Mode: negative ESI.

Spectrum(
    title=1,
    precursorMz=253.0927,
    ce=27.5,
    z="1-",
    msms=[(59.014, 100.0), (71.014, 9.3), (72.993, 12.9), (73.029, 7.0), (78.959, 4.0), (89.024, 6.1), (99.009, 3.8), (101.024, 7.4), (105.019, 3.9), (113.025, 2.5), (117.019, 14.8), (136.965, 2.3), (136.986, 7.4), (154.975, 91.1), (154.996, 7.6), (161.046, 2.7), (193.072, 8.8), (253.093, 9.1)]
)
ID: Ion C9H17O8-, likely [M-H]- of C9H18O8; structure open.
Structure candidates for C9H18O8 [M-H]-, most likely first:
  23% OCC(O)COC1OC(CO)C(O)C(O)C1O
  9% 2-(alpha-galactosyl)glycerol, OCC(CO)OC1OC(CO)C(O)C(O)C1O
  68% none of these
Peak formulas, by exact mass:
  59.014 C2H3O2-
  71.014 C3H3O2-
  72.993 C2HO3-
  73.029 C3H5O2-
  89.024 C3H5O3-
  101.024 C4H5O3-
  117.019 C4H5O4-
  193.072 C7H13O6- (loss of C2H4O2)
  253.093 precursor

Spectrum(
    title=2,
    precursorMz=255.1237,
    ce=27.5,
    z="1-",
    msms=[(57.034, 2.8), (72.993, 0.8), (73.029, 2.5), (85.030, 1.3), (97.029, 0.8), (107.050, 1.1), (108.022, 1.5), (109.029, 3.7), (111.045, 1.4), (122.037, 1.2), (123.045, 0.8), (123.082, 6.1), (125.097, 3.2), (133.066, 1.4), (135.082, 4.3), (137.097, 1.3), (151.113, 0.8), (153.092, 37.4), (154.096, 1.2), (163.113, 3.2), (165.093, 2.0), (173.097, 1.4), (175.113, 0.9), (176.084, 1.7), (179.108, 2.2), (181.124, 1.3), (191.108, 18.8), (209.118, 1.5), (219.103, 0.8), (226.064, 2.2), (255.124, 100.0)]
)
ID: Ion C13H19O5-, likely [M-H]- of C13H20O5; structure open.
Peak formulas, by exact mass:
  57.034 C3H5O-
  73.029 C3H5O2-
  109.029 C6H5O2-
  123.082 C8H11O-
  125.097 C8H13O-
  135.082 C9H11O-
  153.092 C9H13O2-
  163.113 C11H15O- (loss of C2H4O4)
  165.093 C10H13O2- (loss of C3H6O3)
  179.108 C11H15O2- (loss of C2H4O3)
  191.108 C12H15O2- (loss of CH2O2 + H2O)
  209.118 C12H17O3- (loss of CH2O2)
  255.124 precursor

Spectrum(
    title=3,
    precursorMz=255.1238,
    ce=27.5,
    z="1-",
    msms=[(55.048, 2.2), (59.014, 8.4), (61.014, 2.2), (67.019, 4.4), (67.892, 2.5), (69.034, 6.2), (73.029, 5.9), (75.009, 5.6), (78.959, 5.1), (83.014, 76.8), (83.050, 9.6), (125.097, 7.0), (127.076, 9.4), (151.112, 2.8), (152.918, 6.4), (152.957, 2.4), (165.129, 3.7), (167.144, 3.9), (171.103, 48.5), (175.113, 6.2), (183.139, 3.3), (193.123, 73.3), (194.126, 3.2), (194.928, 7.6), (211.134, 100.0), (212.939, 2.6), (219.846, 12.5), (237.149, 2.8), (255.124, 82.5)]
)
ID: The ion is C13H19O5-.
Peak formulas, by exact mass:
  59.014 C2H3O2-
  67.019 C4H3O-
  69.034 C4H5O-
  73.029 C3H5O2-
  75.009 C2H3O3-
  83.014 C4H3O2-
  83.050 C5H7O-
  125.097 C8H13O-
  127.076 C7H11O2-
  171.103 C9H15O3- (loss of C4H4O2)
  175.113 C12H15O- (loss of CH4O4)
  193.123 C12H17O2- (loss of CH2O3)
  211.134 C12H19O3- (loss of CO2)
  255.124 precursor

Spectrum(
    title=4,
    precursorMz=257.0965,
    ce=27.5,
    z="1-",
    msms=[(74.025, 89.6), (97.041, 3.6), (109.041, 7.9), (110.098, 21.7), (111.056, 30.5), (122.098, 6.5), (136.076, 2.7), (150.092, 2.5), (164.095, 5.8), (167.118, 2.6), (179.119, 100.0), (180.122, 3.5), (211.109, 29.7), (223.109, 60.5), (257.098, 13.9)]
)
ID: Ion C11H17N2O3S-, likely [M-H]- of C11H18N2O3S; structure open. Class: Carboxylic acids and derivatives.
Peak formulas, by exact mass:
  74.025 C2H4NO2-
  109.041 C5H5N2O-
  110.098 C7H12N-
  111.056 C5H7N2O-
  122.098 C8H12N-
  179.119 C10H15N2O- (loss of CH2O2S)
  211.109 C10H15N2O3- (loss of CH2S)
  223.109 C11H15N2O3- (loss of H2S)
  257.098 precursor

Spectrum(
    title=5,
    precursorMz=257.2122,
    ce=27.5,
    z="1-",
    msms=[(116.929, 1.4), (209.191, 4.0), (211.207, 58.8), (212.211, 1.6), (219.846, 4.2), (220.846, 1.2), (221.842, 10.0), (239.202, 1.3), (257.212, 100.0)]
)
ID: The ion is C15H29O3-. Class: Fatty Acyls.
Peak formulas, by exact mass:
  209.191 C14H25O- (loss of CH4O2)
  211.207 C14H27O- (loss of CH2O2)
  257.212 precursor

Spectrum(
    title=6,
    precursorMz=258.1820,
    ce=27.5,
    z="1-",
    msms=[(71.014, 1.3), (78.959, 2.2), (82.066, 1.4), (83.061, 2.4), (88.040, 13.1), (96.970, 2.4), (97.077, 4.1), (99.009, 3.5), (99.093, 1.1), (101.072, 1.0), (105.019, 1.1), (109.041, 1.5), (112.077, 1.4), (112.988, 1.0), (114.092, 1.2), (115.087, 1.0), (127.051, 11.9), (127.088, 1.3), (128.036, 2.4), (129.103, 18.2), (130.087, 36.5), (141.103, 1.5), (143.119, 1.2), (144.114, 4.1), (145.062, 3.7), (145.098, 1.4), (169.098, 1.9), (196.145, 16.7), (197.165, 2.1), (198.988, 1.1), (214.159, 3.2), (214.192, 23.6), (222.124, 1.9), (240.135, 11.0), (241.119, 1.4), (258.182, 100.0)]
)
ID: Ion C12H24N3O3-, likely [M-H]- of C12H25N3O3; structure open. Class: Carboxylic acids and derivatives.
Structure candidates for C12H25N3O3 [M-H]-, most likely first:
  9% H-Lys-Leu-OH, CC(C)CC(NC(=O)C(N)CCCCN)C(=O)O
  4% Lysyl-Isoleucine, CCC(C)C(NC(=O)C(N)CCCCN)C(=O)O
  87% none of these
Peak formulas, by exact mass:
  83.061 C4H7N2-
  88.040 C3H6NO2-
  97.077 C5H9N2-
  99.009 C4H3O3-
  109.041 C5H5N2O-
  127.051 C5H7N2O2-
  128.036 C5H6NO3-
  129.103 C6H13N2O-
  130.087 C6H12NO2-
  141.103 C7H13N2O-
  144.114 C6H14N3O-
  145.062 C5H9N2O3-
  169.098 C8H13N2O2- (loss of C4H11NO)
  196.145 C10H18N3O- (loss of C2H6O2)
  214.192 C11H24N3O- (loss of CO2)
  258.182 precursor

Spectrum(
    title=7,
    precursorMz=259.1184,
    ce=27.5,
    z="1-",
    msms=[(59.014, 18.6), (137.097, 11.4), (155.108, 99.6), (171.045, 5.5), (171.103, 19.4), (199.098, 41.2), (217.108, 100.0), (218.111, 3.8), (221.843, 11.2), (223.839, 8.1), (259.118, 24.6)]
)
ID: The ion is C12H19O6-.
Peak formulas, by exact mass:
  59.014 C2H3O2-
  137.097 C9H13O-
  155.108 C9H15O2-
  171.045 C11H7O2- (loss of CH12O4)
  171.103 C9H15O3- (loss of C3H4O3)
  199.098 C10H15O4- (loss of C2H4O2)
  217.108 C10H17O5- (loss of C2H2O)
  259.118 precursor

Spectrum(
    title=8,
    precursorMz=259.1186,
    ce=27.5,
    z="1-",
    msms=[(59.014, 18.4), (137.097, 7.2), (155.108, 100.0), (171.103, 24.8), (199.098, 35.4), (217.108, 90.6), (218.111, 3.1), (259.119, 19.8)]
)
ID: The ion is C12H19O6-.
Peak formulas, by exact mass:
  59.014 C2H3O2-
  137.097 C9H13O-
  155.108 C9H15O2-
  171.103 C9H15O3- (loss of C3H4O3)
  199.098 C10H15O4- (loss of C2H4O2)
  217.108 C10H17O5- (loss of C2H2O)
  259.119 precursor

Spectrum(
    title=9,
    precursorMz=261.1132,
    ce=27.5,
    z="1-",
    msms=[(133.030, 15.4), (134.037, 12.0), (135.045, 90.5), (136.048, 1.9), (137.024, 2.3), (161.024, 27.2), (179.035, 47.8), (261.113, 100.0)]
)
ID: Ion C15H17O4-, likely [M-H]- of C15H18O4; structure open. Class: Cinnamic acids and derivatives.
Structure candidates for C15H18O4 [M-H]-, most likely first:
  16% CCC=CCCOC(=O)C=Cc1ccc(O)c(O)c1 (in silico)
  13% cyclohexyl (E)-3-(3,4-dihydroxyphenyl)prop-2-enoate, O=C(C=Cc1ccc(O)c(O)c1)OC1CCCCC1
  71% none of these
Peak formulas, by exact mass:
  133.030 C8H5O2-
  134.037 C8H6O2-•
  135.045 C8H7O2-
  161.024 C9H5O3-
  179.035 C9H7O4- (loss of C6H10)
  261.113 precursor

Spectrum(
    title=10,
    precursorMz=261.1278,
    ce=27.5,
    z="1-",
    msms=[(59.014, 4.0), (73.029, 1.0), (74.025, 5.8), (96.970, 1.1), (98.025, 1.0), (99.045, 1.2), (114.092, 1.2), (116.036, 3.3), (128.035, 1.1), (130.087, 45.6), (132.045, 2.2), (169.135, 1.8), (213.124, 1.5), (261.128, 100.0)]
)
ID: Ion C11H21N2O3S-, likely [M-H]- of C11H22N2O3S; structure open. Class: Carboxylic acids and derivatives.
Structure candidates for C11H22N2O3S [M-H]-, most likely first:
  8% methionylisoleucine, CCC(C)C(NC(=O)C(N)CCSC)C(=O)O
  6% Met-Leu, CSCCC(N)C(=O)NC(CC(C)C)C(=O)O
  86% none of these
Peak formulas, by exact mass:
  59.014 C2H3O2-
  74.025 C2H4NO2-
  116.036 C4H6NO3-
  130.087 C6H12NO2-
  132.045 C8H6NO-
  261.128 precursor

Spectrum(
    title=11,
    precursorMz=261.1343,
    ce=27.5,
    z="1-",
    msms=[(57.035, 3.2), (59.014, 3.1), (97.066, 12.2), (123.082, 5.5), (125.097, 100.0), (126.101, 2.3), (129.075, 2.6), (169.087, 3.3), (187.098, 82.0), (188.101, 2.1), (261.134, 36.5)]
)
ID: The ion is C12H21O6-. Class: Hydroxy acids and derivatives.
Peak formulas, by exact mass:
  97.066 C6H9O-
  123.082 C8H11O-
  125.097 C8H13O-
  187.098 C9H15O4- (loss of C3H6O2)
  261.134 precursor

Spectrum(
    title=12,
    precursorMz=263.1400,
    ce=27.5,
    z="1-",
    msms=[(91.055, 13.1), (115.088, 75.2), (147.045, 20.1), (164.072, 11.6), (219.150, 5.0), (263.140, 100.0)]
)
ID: Neutral formula C14H20N2O3 ([M-H]-); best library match Valylphenylalanine, SMILES CC(C)C(N)C(=O)NC(Cc1ccccc1)C(=O)O. Class: Organic acids and derivatives > Carboxylic acids and derivatives.
Peak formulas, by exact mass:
  91.055 C7H7- (*Cc1ccccc1)
  115.088 C5H11N2O- (*NC(=O)C(N)C(C)C)
  147.045 C9H7O2- (*C(Cc1ccccc1)C(=O)O)
  164.072 C9H10NO2- (*NC(Cc1ccccc1)C(=O)O)
  219.150 C13H19N2O- (loss of CO2)
  263.140 precursor

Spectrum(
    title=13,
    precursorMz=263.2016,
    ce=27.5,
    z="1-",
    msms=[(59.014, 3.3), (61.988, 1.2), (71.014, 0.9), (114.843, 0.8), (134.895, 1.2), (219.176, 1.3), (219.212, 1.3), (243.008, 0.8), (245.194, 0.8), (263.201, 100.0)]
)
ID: The ion is C17H27O2-.
Peak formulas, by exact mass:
  59.014 C2H3O2-
  71.014 C3H3O2-
  219.176 C15H23O- (loss of C2H4O)
  219.212 C16H27- (loss of CO2)
  263.201 precursor

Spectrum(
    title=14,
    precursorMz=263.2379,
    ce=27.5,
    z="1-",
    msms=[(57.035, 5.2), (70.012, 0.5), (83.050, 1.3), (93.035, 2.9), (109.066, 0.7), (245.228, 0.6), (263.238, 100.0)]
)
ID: Ion C18H31O-, likely [M-H]- of C18H32O; structure open.
Peak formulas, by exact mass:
  57.035 C3H5O-
  83.050 C5H7O-
  93.035 C6H5O-
  109.066 C7H9O-
  245.228 C18H29- (loss of H2O)
  263.238 precursor

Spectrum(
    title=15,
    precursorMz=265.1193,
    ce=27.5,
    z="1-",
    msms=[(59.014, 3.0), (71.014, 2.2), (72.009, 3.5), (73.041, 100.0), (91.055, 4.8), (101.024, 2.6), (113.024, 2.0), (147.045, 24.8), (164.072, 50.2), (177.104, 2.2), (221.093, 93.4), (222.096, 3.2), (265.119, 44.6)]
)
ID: [M-H]- of C13H18N2O4: H-Thr-Phe-OH, CC(O)C(N)C(=O)NC(Cc1ccccc1)C(=O)O, or an isomer much like it. Class: Carboxylic acids and derivatives.
Structure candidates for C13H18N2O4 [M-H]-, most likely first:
  95% H-Thr-Phe-OH, CC(O)C(N)C(=O)NC(Cc1ccccc1)C(=O)O
  5% none of these
Peak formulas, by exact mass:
  73.041 C2H5N2O-
  91.055 C7H7-
  147.045 C9H7O2-
  164.072 C9H10NO2-
  221.093 C11H13N2O3- (loss of C2H4O)
  265.119 precursor

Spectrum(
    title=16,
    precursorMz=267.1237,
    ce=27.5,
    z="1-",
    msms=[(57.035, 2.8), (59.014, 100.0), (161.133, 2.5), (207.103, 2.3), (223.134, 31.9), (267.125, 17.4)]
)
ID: Ion C14H19O5-, likely [M-H]- of C14H20O5; structure open.
Peak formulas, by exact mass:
  59.014 C2H3O2-
  223.134 C13H19O3- (loss of CO2)
  267.125 precursor

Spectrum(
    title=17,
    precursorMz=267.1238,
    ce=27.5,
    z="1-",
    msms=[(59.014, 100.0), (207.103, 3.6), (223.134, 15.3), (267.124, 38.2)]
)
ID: Ion C14H19O5-, likely [M-H]- of C14H20O5; structure open.
Peak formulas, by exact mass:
  59.014 C2H3O2-
  223.134 C13H19O3- (loss of CO2)
  267.124 precursor

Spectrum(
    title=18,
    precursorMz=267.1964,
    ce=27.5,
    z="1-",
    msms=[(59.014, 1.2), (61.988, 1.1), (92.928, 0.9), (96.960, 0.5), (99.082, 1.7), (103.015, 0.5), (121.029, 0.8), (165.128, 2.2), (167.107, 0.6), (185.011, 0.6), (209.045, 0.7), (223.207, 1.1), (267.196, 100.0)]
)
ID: The ion is C16H27O3-.
Peak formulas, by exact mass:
  59.014 C2H3O2-
  99.082 C6H11O-
  121.029 C7H5O2-
  165.128 C11H17O-
  167.107 C10H15O2-
  223.207 C15H27O- (loss of CO2)
  267.196 precursor

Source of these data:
Organism listed for the study: Pinellia ternata
MS platform: Q Exactive
Title: Reference metabolome of Pinellia ternata, several tissues, redundant spectra removed
